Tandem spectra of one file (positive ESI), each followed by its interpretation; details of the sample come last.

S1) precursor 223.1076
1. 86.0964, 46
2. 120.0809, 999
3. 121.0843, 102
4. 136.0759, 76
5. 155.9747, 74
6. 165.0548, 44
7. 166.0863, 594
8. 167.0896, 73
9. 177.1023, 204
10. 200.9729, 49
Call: [M+H]+ of Glycyl-L-phenylalanine (C11H14N2O3); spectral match. C(c1ccccc1)C(NC(=O)CN)C(=O)O. (Organic acids and derivatives > Carboxylic acids and derivatives). RT = 1.1 min.
Fragment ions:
177.1023 = C10H13N2O+ (CH2O2 lost)
166.0863 = C9H12NO2+ (piece *NC(Cc1ccccc1)C(=O)O)
165.0548 = C9H9O3+ (C2H6N2 lost)
120.0809 = C8H10N+ phenylalanine immonium
86.0964 = C5H12N+

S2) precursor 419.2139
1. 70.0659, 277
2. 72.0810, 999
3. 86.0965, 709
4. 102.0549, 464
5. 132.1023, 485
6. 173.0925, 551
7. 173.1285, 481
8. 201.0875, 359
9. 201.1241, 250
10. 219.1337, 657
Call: Ion C17H31N4O8+, likely [M+H]+ of C17H30N4O8; structure open. Class: Polypeptides. RT = 1.1 min.
Fragment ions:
219.1337 = C9H19N2O4+
201.1241 = C9H17N2O3+
201.0875 = C8H13N2O4+
173.1285 = C8H17N2O2+
173.0925 = C7H13N2O3+
132.1023 = C6H14NO2+
102.0549 = C4H8NO2+
86.0965 = C5H12N+
72.0810 = C4H10N+
70.0659 = C4H8N+

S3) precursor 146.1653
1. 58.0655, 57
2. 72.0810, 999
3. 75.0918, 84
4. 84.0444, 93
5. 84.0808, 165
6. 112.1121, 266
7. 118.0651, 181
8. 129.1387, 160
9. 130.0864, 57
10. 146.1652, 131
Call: spermidine, C7H19N3, [M+H]+, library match (level 2). SMILES NCCCCNCCCN. Belongs to Organonitrogen compounds. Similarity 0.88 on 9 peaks. RT = 1.2 min.
Fragment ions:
146.1652 = precursor
129.1387 = C7H17N2+ (NH3 lost)
75.0918 = C3H11N2+ (C4H9N lost)
72.0810 = C4H10N+ (piece *CCCCN)
58.0655 = C3H8N+ (C4H12N2 lost)

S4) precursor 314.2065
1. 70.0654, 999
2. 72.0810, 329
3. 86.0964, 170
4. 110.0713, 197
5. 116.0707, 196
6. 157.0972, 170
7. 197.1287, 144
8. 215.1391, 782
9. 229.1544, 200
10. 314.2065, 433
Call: Ion C15H28N3O4+, likely [M+H]+ of C15H27N3O4; structure open. RT = 1.2 min.
Fragment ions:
314.2065 = precursor
229.1544 = C11H21N2O3+ (C4H7NO lost)
215.1391 = C10H19N2O3+ (C5H9NO lost)
197.1287 = C10H17N2O2+
157.0972 = C7H13N2O2+
116.0707 = C5H10NO2+
110.0713 = C5H8N3+
86.0964 = C5H12N+
72.0810 = C4H10N+
70.0654 = C4H8N+

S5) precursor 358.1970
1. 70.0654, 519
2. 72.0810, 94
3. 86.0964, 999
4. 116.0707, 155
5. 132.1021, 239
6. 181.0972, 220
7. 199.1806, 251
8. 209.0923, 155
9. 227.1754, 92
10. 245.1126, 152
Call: Ion C16H28N3O6+, likely [M+H]+ of C16H27N3O6; structure open. Class: Carboxylic acids and derivatives. RT = 1.2 min.
Possible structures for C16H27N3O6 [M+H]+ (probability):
Pro-Glu-Ile, CCC(C)C(NC(=O)C(CCC(=O)O)NC(=O)C1CCCN1)C(=O)O, p=0.12
Glu-Ile-Pro, CCC(C)C(NC(=O)C(N)CCC(=O)O)C(=O)N1CCCC1C(=O)O, p=0.03
something else, p=0.85
Fragment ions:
245.1126 = C10H17N2O5+
227.1754 = C12H23N2O2+
209.0923 = C10H13N2O3+
199.1806 = C11H23N2O+
181.0972 = C9H13N2O2+
132.1021 = C6H14NO2+
116.0707 = C5H10NO2+
86.0964 = C5H12N+
72.0810 = C4H10N+
70.0654 = C4H8N+

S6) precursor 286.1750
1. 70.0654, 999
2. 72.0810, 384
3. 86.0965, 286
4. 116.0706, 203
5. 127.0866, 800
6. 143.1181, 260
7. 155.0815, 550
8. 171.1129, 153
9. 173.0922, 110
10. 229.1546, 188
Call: Ion C13H24N3O4+, likely [M+H]+ of C13H23N3O4; structure open. Class: Carboxylic acids and derivatives. RT = 1.2 min.
Fragment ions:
229.1546 = C11H21N2O3+ (C2H3NO lost)
173.0922 = C7H13N2O3+
171.1129 = C8H15N2O2+
155.0815 = C7H11N2O2+
143.1181 = C7H15N2O+
127.0866 = C6H11N2O+
116.0706 = C5H10NO2+
86.0965 = C5H12N+
72.0810 = C4H10N+
70.0654 = C4H8N+

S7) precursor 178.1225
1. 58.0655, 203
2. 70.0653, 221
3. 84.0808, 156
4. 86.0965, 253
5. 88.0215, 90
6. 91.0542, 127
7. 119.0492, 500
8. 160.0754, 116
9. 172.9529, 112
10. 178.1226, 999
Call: The ion is C11H16NO+. Class: Benzene and substituted derivatives. RT = 1.2 min.
Possible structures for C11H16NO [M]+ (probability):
(2-formylphenyl)methyl-trimethylazanium, C[N+](C)(C)Cc1ccccc1C=O, p=0.28
(3-formylphenyl)methyl-trimethylazanium, C[N+](C)(C)Cc1cccc(C=O)c1, p=0.22
trimethyl(phenacyl)azanium, C[N+](C)(C)CC(=O)c1ccccc1, p=0.10
something else, p=0.40
Fragment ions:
178.1226 = precursor
119.0492 = C8H7O+ (C3H9N lost)
91.0542 = C7H7+ (C4H9NO lost)
86.0965 = C5H12N+ (C6H4O lost)
84.0808 = C5H10N+ (C6H6O lost)
70.0653 = C4H8N+
58.0655 = C3H8N+

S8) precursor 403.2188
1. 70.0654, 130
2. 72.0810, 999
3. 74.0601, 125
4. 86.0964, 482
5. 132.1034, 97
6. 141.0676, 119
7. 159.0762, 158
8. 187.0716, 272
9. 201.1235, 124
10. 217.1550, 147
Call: Ion C17H31N4O7+, likely [M+H]+ of C17H30N4O7; structure open. Class: Polypeptides. RT = 1.3 min.
Fragment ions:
217.1550 = C10H21N2O3+
201.1235 = C9H17N2O3+
187.0716 = C7H11N2O4+
159.0762 = C6H11N2O3+
86.0964 = C5H12N+
74.0601 = C3H8NO+
72.0810 = C4H10N+
70.0654 = C4H8N+

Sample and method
Sample origin: Mus musculus
Acquired on: Q-Exactive
Preparation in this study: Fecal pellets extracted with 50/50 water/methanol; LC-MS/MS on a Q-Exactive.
Run details: cage: 1; setting: In chamber; medium: high-fat diet; dose: 8 weeks; latitude and longitude as deposited: 32.84 N, 117.26 W; extract: 50/50 water/methanol; treatment: intermittent hypoxia (IHH); time: collection 11; material: feces; genotype: LDLR knockout
Title: Mouse Fecal Metabolites
MassIVE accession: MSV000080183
